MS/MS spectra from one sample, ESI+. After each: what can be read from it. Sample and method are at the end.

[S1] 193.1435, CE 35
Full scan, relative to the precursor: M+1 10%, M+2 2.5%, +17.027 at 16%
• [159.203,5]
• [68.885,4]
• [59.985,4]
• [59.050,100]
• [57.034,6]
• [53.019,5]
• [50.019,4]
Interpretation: Likely formula C9H20O4 ([M+H]+, ion C9H21O4+). (p = 0.95). Retention time: 13.6 min.
Structure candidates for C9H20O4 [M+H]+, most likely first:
  2-[2-(2-hydroxypropoxy)propoxy]propan-1-ol, CC(O)COC(C)COC(C)CO: 0.10
  3-[3-(3-hydroxypropoxy)propoxy]propan-1-ol, OCCCOCCCOCCCO: 0.07
  other: 0.83
Assigned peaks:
  57.034 = C3H5O+
  59.050 = C3H7O+

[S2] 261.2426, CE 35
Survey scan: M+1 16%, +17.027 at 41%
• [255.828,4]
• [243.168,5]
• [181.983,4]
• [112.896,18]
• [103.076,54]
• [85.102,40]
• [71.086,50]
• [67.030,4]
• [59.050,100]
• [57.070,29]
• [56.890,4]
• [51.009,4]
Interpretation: Likely formula C15H32O3 ([M+H]+, ion C15H33O3+). (p = 0.97). Retention time: 13.5 min.
Structure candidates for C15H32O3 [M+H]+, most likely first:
  1-[2-(2-methoxyethoxy)ethoxy]decane, CCCCCCCCCCOCCOCCOC: 0.45
  other: 0.55
Assigned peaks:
  57.070 = C4H9+
  59.050 = C3H7O+
  71.086 = C5H11+
  85.102 = C6H13+
  103.076 = C5H11O2+

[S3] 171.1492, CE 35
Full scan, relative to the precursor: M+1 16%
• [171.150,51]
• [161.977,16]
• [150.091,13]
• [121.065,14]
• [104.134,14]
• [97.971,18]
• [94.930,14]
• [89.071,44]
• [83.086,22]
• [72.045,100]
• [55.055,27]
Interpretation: Likely formula C9H18N2O ([M+H]+, ion C9H19N2O+). (p = 0.95). Retention time: 13.6 min.
Structure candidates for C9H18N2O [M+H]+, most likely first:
  3-Cyclohexyl-1,1-dimethylurea, CN(C)C(=O)NC1CCCCC1: 0.25
  other: 0.75
Assigned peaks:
  55.055 = C4H7+
  72.045 = C3H6NO+ loss of C6H13N
  83.086 = C6H11+ loss of C3H8N2O
  89.071 = C3H9N2O+ loss of C6H10
  171.150 = precursor

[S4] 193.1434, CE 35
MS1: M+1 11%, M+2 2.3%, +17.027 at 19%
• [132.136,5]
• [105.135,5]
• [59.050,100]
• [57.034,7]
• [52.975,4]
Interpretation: The ion is C9H21O4+. (p = 0.95). Retention time: 13.5 min.
Structure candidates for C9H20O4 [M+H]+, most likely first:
  2-[2-(2-hydroxypropoxy)propoxy]propan-1-ol, CC(O)COC(C)COC(C)CO: 0.23
  CC(CO)OCCCOCCCO (in silico): 0.05
  other: 0.72
Assigned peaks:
  57.034 = C3H5O+
  59.050 = C3H7O+

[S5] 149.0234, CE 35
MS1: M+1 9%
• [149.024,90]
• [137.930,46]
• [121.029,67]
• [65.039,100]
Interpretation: The ion is C8H5O3+. (p = 0.99). Retention time: 13.7 min.
Assigned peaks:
  65.039 = C5H5+ loss of C3O3
  121.029 = C7H5O2+ loss of CO
  149.024 = precursor

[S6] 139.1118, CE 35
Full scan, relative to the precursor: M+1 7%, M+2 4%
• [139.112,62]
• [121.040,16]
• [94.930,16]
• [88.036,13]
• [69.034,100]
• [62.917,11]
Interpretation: The ion is C9H15O+. (p = 1.00). Retention time: 13.7 min.
Assigned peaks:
  69.034 = C4H5O+ loss of C5H10
  139.112 = precursor

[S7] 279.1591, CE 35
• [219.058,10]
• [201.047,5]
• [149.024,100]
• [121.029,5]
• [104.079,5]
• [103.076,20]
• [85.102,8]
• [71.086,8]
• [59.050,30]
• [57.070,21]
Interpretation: The ion is C16H23O4+. (p = 1.00). Retention time: 13.5 min.
Structure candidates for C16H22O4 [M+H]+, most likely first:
  Dibutyl phthalate, CCCCOC(=O)c1ccccc1C(=O)OCCCC: 0.29
  Octyl hydrogen phthalate, CCCCCCCCOC(=O)c1ccccc1C(=O)O: 0.06
  Diisobutyl phthalate, CC(C)COC(=O)c1ccccc1C(=O)OCC(C)C: 0.06
  other: 0.59
Assigned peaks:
  57.070 = C4H9+
  59.050 = C3H7O+
  71.086 = C5H11+
  85.102 = C6H13+
  103.076 = C5H11O2+
  121.029 = C7H5O2+
  149.024 = C8H5O3+

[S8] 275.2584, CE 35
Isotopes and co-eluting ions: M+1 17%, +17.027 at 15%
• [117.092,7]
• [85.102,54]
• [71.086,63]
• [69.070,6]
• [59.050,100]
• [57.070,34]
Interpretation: Likely formula C16H34O3 ([M+H]+, ion C16H35O3+). (p = 0.99). Retention time: 13.6 min.
Structure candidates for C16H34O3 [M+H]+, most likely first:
  1-(1-decoxypropan-2-yloxy)propan-2-ol, CCCCCCCCCCOCC(C)OCC(C)O: 0.11
  CC(C)CCCC(C)CCOCC(C)OCC(C)O (in silico): 0.08
  other: 0.81
Assigned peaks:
  57.070 = C4H9+
  59.050 = C3H7O+
  69.070 = C5H9+
  71.086 = C5H11+
  85.102 = C6H13+
  117.092 = C6H13O2+

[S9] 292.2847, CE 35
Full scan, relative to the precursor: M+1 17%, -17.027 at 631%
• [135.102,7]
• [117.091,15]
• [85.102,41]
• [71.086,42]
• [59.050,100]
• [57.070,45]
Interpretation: Likely formula C16H34O3 ([M+NH4]+, ion C16H38NO3+). (p = 0.95). Retention time: 13.6 min.
Assigned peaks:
  57.070 = C4H9+
  59.050 = C3H7O+
  71.086 = C5H11+
  85.102 = C6H13+
  117.091 = C6H13O2+
  135.102 = C6H15O3+

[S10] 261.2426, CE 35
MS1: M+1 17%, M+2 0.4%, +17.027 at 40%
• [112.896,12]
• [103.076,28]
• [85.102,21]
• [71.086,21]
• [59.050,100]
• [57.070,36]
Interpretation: Likely formula C15H32O3 ([M+H]+, ion C15H33O3+). Class: Organooxygen compounds. (p = 0.97). Retention time: 13.7 min.
Structure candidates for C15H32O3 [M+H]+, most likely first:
  1-[2-(2-methoxyethoxy)ethoxy]decane, CCCCCCCCCCOCCOCCOC: 0.45
  other: 0.55
Assigned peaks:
  57.070 = C4H9+
  59.050 = C3H7O+
  71.086 = C5H11+
  85.102 = C6H13+
  103.076 = C5H11O2+

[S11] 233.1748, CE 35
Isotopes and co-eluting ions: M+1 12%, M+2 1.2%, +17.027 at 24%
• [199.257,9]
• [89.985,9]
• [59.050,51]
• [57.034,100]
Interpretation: The ion is C12H25O4+. (p = 0.98). Retention time: 13.6 min.
Assigned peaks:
  57.034 = C3H5O+
  59.050 = C3H7O+

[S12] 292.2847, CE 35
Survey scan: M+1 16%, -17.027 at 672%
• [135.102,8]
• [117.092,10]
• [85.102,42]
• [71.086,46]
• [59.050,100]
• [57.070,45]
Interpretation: Likely formula C16H34O3 ([M+NH4]+, ion C16H38NO3+). (p = 0.95). Retention time: 13.7 min.
Assigned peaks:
  57.070 = C4H9+
  59.050 = C3H7O+
  71.086 = C5H11+
  85.102 = C6H13+
  117.092 = C6H13O2+
  135.102 = C6H15O3+

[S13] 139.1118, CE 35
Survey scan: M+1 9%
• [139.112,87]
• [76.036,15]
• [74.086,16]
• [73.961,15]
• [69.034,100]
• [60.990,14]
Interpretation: The ion is C9H15O+. (p = 1.00). Retention time: 13.6 min.
Structure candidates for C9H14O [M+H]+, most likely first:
  Isophorone, CC1=CC(=O)CC(C)(C)C1: 0.34
  other: 0.66
Assigned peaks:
  69.034 = C4H5O+ loss of C5H10
  139.112 = precursor

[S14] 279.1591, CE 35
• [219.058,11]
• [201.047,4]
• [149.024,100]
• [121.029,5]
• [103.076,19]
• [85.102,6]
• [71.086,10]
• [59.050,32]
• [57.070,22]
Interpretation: The ion is C16H23O4+. (p = 1.00). Retention time: 13.7 min.
Structure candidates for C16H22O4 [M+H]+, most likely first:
  Dibutyl phthalate, CCCCOC(=O)c1ccccc1C(=O)OCCCC: 0.30
  Octyl hydrogen phthalate, CCCCCCCCOC(=O)c1ccccc1C(=O)O: 0.07
  Diisobutyl phthalate, CC(C)COC(=O)c1ccccc1C(=O)OCC(C)C: 0.06
  other: 0.57
Assigned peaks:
  57.070 = C4H9+
  59.050 = C3H7O+
  71.086 = C5H11+
  85.102 = C6H13+
  103.076 = C5H11O2+
  121.029 = C7H5O2+
  149.024 = C8H5O3+

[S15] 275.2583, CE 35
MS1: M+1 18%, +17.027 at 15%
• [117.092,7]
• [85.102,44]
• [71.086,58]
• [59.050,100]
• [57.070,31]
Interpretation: Likely formula C16H34O3 ([M+H]+, ion C16H35O3+). (p = 0.99). Retention time: 13.7 min.
Structure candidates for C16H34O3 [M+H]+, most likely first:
  1-(1-decoxypropan-2-yloxy)propan-2-ol, CCCCCCCCCCOCC(C)OCC(C)O: 0.11
  CC(C)CCCC(C)CCOCC(C)OCC(C)O (in silico): 0.08
  other: 0.81
Assigned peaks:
  57.070 = C4H9+
  59.050 = C3H7O+
  71.086 = C5H11+
  85.102 = C6H13+
  117.092 = C6H13O2+

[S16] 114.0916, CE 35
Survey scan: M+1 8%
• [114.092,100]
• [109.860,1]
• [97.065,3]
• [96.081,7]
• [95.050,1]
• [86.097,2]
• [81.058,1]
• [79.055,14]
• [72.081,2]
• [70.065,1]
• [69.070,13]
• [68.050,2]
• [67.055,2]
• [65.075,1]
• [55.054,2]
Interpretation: The ion is C6H12NO+. (p = 1.00). Retention time: 13.7 min.
Assigned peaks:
  55.054 = C4H7+ loss of C2H5NO
  67.055 = C5H7+ loss of CH5NO
  68.050 = C4H6N+ loss of C2H6O
  69.070 = C5H9+ loss of CH3NO
  70.065 = C4H8N+ loss of C2H4O
  72.081 = C4H10N+ loss of C2H2O
  79.055 = C6H7+ loss of H2O + NH3
  86.097 = C5H12N+ loss of CO
  96.081 = C6H10N+ loss of H2O
  97.065 = C6H9O+ loss of NH3
  114.092 = precursor

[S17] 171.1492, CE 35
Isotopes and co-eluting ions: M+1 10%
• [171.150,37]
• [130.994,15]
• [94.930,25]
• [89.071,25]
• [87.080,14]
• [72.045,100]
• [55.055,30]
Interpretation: Likely formula C9H18N2O ([M+H]+, ion C9H19N2O+). (p = 0.98). Retention time: 13.7 min.
Structure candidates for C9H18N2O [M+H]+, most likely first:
  3-Cyclohexyl-1,1-dimethylurea, CN(C)C(=O)NC1CCCCC1: 0.33
  N,N,4,4,6-pentamethyl-5,6-dihydro-1,3-oxazin-2-amine, CC1CC(C)(C)N=C(N(C)C)O1: 0.04
  other: 0.63
Assigned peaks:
  55.055 = C4H7+
  72.045 = C3H6NO+ loss of C6H13N
  89.071 = C3H9N2O+ loss of C6H10
  171.150 = precursor

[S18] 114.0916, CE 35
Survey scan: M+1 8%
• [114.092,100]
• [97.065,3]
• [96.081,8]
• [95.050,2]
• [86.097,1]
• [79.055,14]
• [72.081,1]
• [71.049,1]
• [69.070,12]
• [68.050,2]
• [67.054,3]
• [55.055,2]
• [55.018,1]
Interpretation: The ion is C6H12NO+. (p = 1.00). Retention time: 13.6 min.
Assigned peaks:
  55.018 = C3H3O+ loss of C3H9N
  55.055 = C4H7+ loss of C2H5NO
  67.054 = C5H7+ loss of CH5NO
  68.050 = C4H6N+ loss of C2H6O
  69.070 = C5H9+ loss of CH3NO
  71.049 = C4H7O+ loss of C2H5N
  72.081 = C4H10N+ loss of C2H2O
  79.055 = C6H7+ loss of H2O + NH3
  86.097 = C5H12N+ loss of CO
  96.081 = C6H10N+ loss of H2O
  97.065 = C6H9O+ loss of NH3
  114.092 = precursor

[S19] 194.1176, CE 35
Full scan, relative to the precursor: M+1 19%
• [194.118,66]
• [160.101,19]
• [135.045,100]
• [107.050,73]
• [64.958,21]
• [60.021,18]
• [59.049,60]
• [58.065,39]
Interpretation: The ion is C11H16NO2+. (p = 1.00). Retention time: 13.5 min.
Assigned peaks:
  58.065 = C3H8N+
  59.049 = C3H7O+
  107.050 = C7H7O+ loss of C4H9NO
  135.045 = C8H7O2+ loss of C3H9N
  194.118 = precursor

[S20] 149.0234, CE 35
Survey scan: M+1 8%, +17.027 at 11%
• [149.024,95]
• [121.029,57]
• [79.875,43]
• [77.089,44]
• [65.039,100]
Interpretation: The ion is C8H5O3+. (p = 1.00). Retention time: 13.7 min.
Assigned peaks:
  65.039 = C5H5+ loss of C3O3
  121.029 = C7H5O2+ loss of CO
  149.024 = precursor

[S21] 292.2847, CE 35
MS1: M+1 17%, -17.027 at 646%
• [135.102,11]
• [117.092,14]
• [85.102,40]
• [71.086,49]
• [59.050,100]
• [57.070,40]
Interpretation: Likely formula C16H34O3 ([M+NH4]+, ion C16H38NO3+). (p = 0.95). Retention time: 13.5 min.
Assigned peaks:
  57.070 = C4H9+
  59.050 = C3H7O+
  71.086 = C5H11+
  85.102 = C6H13+
  117.092 = C6H13O2+
  135.102 = C6H15O3+

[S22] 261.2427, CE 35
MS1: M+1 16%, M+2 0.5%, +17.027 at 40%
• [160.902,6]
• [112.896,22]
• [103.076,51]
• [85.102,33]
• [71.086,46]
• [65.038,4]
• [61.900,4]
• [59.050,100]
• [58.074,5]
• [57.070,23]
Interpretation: Likely formula C15H32O3 ([M+H]+, ion C15H33O3+). Class: Organooxygen compounds. (p = 0.97). Retention time: 13.6 min.
Structure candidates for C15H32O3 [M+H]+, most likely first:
  1-[2-(2-methoxyethoxy)ethoxy]decane, CCCCCCCCCCOCCOCCOC: 0.45
  other: 0.55
Assigned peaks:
  57.070 = C4H9+
  59.050 = C3H7O+
  71.086 = C5H11+
  85.102 = C6H13+
  103.076 = C5H11O2+

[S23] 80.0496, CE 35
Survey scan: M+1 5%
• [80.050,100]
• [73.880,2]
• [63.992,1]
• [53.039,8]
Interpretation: The ion is C5H6N+. (p = 1.00). Retention time: 13.8 min.
Assigned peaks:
  53.039 = C4H5+ loss of HCN
  80.050 = precursor

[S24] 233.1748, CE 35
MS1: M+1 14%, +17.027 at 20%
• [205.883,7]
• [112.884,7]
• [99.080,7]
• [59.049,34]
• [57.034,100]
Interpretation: The ion is C12H25O4+. (p = 0.99). Retention time: 13.7 min.
Structure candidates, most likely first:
  C=CCOCC(C)OCC(C)OCC(C)O as [M+H]+: 0.15
  Tetrapropylene glycol, CC(O)COC(C)COC(C)COC(C)CO as [M+H-H2O]+: 0.05
  other: 0.80
Assigned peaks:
  57.034 = C3H5O+
  59.049 = C3H7O+
  99.080 = C6H11O+

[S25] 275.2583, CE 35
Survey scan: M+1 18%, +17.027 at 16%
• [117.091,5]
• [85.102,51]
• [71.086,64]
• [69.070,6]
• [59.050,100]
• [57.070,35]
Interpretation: Likely formula C16H34O3 ([M+H]+, ion C16H35O3+). (p = 0.99). Retention time: 13.5 min.
Structure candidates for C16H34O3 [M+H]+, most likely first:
  1-(1-decoxypropan-2-yloxy)propan-2-ol, CCCCCCCCCCOCC(C)OCC(C)O: 0.11
  CC(C)CCCC(C)CCOCC(C)OCC(C)O (in silico): 0.08
  other: 0.81
Assigned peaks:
  57.070 = C4H9+
  59.050 = C3H7O+
  69.070 = C5H9+
  71.086 = C5H11+
  85.102 = C6H13+
  117.091 = C6H13O2+

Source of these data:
Sample origin: Vibrio cholerae
Instrument: Thermo Fusion Orbitrap
Method: hilic pos
Strain: N16961 background
Material: bacterial cells
Run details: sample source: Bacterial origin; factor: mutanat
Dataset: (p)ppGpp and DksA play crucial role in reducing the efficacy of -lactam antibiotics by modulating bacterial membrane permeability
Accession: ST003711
